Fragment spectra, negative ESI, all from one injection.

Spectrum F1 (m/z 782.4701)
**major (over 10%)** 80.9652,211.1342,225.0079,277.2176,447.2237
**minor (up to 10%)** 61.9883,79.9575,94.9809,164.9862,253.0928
No annotation. Collision energy 27.5.

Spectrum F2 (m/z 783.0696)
**major (over 10%)** 229.0144,249.0403 [C12H9O6-],257.0097,274.0122,275.0201 [C13H7O7-],299.0200,300.9995,341.0308 [C17H9O8-],481.0632,783.0695 [C34H23O22- (precursor)]
Composition C34H23O22-; not identified further. Collision energy 27.5.

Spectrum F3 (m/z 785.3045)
**major (over 10%)** 59.0139 [C2H3O2-],61.9884,71.0139 [C3H3O2-],96.9602,134.0614 [C8H8NO-],209.1185 [C12H17O3-],300.9994,340.1459 [C22H18N3O-],753.2783 [C40H41N4O11- (loss of CH4O)],785.3037 [C41H45N4O12- (precursor)]
Composition C41H45N4O12-; not identified further. Collision energy 27.5.

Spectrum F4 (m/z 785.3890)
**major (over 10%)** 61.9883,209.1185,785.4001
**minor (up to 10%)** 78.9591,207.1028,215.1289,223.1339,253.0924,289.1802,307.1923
Unknown. Collision energy 27.5.

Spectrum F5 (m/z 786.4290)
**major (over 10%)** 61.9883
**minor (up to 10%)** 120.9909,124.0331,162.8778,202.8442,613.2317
No annotation. Collision energy 27.5.

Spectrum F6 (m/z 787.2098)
**major (over 10%)** 61.9883,96.9602,107.0140,123.0090,124.0167 [C6H4O3-•],125.0246 [C6H5O3-],169.0144 [C7H5O5-],617.1857,635.1975 [C30H35O15-],787.2078 [C37H39O19- (precursor)]
Composition C37H39O19-; not identified further. Collision energy 27.5.

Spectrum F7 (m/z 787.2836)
**major (over 10%)** 136.0168 [C7H4O3-•],149.0246 [C8H5O3-],150.0324 [C8H6O3-•],151.0403 [C8H7O3-],165.0559 [C9H9O3-],181.0508 [C9H9O4-],195.0664 [C10H11O4-],387.1453 [C21H23O7-],535.1980 [C30H31O9-],583.2188 [C31H35O11-]
Likely formula C39H48O17 ([M-H]-, ion C39H47O17-). Likely class: Lignan glycosides. Collision energy 27.5.

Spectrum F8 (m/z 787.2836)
**major (over 10%)** 136.0168 [C7H4O3-•],149.0246 [C8H5O3-],150.0324 [C8H6O3-•],151.0403 [C8H7O3-],165.0559 [C9H9O3-],181.0508 [C9H9O4-],195.0664 [C10H11O4-],387.1453 [C21H23O7-],535.1980 [C30H31O9-],583.2188 [C31H35O11-]
Likely formula C39H48O17 ([M-H]-, ion C39H47O17-). Collision energy 27.5.

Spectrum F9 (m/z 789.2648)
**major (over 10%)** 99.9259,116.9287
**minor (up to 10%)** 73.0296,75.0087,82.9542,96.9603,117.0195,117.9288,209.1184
Not annotated. Collision energy 27.5.

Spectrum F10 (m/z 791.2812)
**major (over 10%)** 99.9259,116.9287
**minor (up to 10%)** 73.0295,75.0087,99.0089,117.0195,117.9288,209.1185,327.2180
Not annotated. Collision energy 27.5.

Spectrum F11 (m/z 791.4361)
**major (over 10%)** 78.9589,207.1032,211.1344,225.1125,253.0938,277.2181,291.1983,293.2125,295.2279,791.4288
Not annotated. Collision energy 27.5.

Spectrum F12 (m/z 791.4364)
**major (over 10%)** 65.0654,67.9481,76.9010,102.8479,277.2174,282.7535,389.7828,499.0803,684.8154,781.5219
No annotation. Collision energy 27.5.

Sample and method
Species named by the depositors: Stachyurus yunnanensis
MS platform: Q Exactive
Dataset: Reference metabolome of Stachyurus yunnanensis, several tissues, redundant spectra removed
